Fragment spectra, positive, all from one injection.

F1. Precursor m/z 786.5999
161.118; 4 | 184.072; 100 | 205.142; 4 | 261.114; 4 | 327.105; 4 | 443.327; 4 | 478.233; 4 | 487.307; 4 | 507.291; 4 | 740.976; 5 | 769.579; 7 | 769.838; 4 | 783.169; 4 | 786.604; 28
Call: phosphatidylcholine; PC 36:2; C44H84NO8P; [M+H]+. Retention time: 4.8 min.
Fragment ions: 786.604 = precursor; 184.072 = C5H15NO4P+

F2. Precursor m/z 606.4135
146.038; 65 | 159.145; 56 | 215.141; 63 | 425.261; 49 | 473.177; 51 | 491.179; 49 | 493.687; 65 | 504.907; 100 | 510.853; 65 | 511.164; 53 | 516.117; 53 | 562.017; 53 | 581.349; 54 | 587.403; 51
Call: Not annotated. Retention time: 4.9 min.

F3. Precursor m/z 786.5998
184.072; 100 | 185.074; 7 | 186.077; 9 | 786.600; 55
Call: Level 3: PC 36:2 | C44H84NO8P | [M+H]+. Retention time: 5.2 min.
Fragment ions: 786.600 = precursor; 184.072 = C5H15NO4P+

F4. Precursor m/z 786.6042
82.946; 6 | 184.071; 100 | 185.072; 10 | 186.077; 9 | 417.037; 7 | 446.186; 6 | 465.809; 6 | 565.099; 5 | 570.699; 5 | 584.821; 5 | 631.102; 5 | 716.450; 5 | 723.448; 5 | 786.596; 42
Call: [M+H]+ of PC 36:2, C44H84NO8P (rule-based lipid annotation). Only the total of carbons and double bonds is known. Retention time: 4.8 min.
Fragment ions: 184.071 = C5H15NO4P+

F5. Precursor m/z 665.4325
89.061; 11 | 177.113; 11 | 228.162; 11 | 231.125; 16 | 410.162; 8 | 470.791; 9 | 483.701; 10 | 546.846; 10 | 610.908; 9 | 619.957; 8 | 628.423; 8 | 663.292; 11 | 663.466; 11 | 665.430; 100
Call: Unassigned. Retention time: 4.6 min.

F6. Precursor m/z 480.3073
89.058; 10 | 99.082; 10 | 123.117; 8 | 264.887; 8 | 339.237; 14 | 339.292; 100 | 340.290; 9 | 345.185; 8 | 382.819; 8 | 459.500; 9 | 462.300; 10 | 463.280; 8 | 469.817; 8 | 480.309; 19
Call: Lipid: LPE 18:1 (C23H46NO7P, [M+H]+). Retention time: 4.4 min.
Fragment ions: 480.309 = precursor; 463.280 = C23H44O7P+; 462.300 = C23H45NO6P+; 123.117 = C9H15+; 99.082 = C6H11O+; 89.058 = C4H9O2+

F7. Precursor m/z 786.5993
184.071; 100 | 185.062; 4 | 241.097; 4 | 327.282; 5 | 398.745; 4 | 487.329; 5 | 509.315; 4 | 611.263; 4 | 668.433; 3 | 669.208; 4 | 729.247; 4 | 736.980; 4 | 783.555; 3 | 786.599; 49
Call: PC 36:2, C44H84NO8P, [M+H]+; phosphatidylcholine by its class-specific fragments. Retention time: 4.8 min.
Fragment ions: 786.599 = precursor; 184.071 = C5H15NO4P+

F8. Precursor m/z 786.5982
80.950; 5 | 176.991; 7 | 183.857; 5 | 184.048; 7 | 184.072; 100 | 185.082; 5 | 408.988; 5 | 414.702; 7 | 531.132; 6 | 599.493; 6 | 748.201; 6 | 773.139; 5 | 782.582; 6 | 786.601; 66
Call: Ion formula C44H85NO8P+; adduct and structure open. Retention time: 4.9 min.
Fragment ions: 786.601 = precursor; 184.072 = C5H15NO4P+

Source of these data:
Source: Homo sapiens
Acquired on: maXis
Study: DrugMetabolism
Tags: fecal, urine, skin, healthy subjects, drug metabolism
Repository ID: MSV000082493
